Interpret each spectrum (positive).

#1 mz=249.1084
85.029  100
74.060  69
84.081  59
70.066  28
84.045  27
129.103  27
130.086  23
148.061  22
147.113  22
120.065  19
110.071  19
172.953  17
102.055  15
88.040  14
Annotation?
Likely formula C9H16N2O6 ([M+H]+, ion C9H17N2O6+). Likely class: Carboxylic acids and derivatives. RT 0.3 min.
Peak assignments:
  70.066 C4H8N+
  74.060 C3H8NO+
  84.045 C4H6NO+
  84.081 C5H10N+
  85.029 C4H5O2+
  88.040 C3H6NO2+
  102.055 C4H8NO2+
  120.065 C4H10NO3+
  129.103 C6H13N2O+
  130.086 C6H12NO2+
  147.113 C6H15N2O2+
  148.061 C5H10NO4+

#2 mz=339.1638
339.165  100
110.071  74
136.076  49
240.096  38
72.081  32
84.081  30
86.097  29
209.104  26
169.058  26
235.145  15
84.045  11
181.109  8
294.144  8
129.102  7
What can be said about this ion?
Likely formula C13H24N4O5 ([M+Na]+, ion C13H24N4NaO5+). Another ion of the same compound would help confirm this. RT 0.4 min.
Peak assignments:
  72.081 C4H10N+
  84.045 C4H6NO+
  84.081 C5H10N+
  86.097 C5H12N+
  110.071 C5H8N3+
  129.102 C6H13N2O+
  136.076 C8H10NO+
  169.058 C5H10N2NaO3+
  181.109 C8H13N4O+
  209.104 C9H13N4O2+
  240.096 C8H15N3NaO4+
  294.144 C12H21N3NaO4+
  339.165 precursor

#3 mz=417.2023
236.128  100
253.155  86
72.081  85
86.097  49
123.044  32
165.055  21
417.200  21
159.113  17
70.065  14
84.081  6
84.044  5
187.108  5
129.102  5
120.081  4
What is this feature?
Likely formula C22H28N2O6 ([M+H]+, ion C22H29N2O6+). Likely class: Phenols. RT 2.6 min.
Peak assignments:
  70.065 C4H8N+
  72.081 C4H10N+
  84.044 C4H6NO+
  84.081 C5H10N+
  86.097 C5H12N+
  120.081 C8H10N+
  123.044 C7H7O2+
  129.102 C6H13N2O+
  159.113 C7H15N2O2+
  165.055 C9H9O3+
  187.108 C8H15N2O3+
  236.128 C13H18NO3+
  253.155 C13H21N2O3+
  417.200 precursor
Structure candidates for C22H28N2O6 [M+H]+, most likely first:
  O=C(CCc1ccc(O)c(O)c1)NCCCCNC(=O)CCc1ccc(O)c(O)c1 (in silico) 0.20
  O=C(CCc1ccc(O)cc1O)NCCCCNC(=O)CCc1ccc(O)cc1O 0.04
  something else 0.76

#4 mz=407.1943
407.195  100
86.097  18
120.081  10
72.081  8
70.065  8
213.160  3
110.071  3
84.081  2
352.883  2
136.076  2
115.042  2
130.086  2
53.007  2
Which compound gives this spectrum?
Likely formula C22H28N2O4 ([M+Na]+, ion C22H28N2NaO4+). Another ion of the same compound would help confirm this. RT 3.1 min.
Peak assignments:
  70.065 C4H8N+
  72.081 C4H10N+
  84.081 C5H10N+
  86.097 C5H12N+
  115.042 C8H5N+•
  120.081 C8H10N+
  130.086 C6H12NO2+
  136.076 C8H10NO+
  213.160 C11H21N2O2+
  407.195 precursor

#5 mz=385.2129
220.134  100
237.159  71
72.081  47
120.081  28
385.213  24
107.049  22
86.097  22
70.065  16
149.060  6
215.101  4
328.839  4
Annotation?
The ion is C22H29N2O4+. RT 3.1 min.
Peak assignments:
  70.065 C4H8N+
  72.081 C4H10N+
  86.097 C5H12N+
  107.049 C7H7O+
  120.081 C8H10N+
  149.060 C9H9O2+
  220.134 C13H18NO2+
  237.159 C13H21N2O2+
  385.213 precursor

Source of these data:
Mass spectrometer: Q Exactive
Method: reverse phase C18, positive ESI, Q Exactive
Run type: blank
Dataset: ABX 3D Mouse Plates 1-16
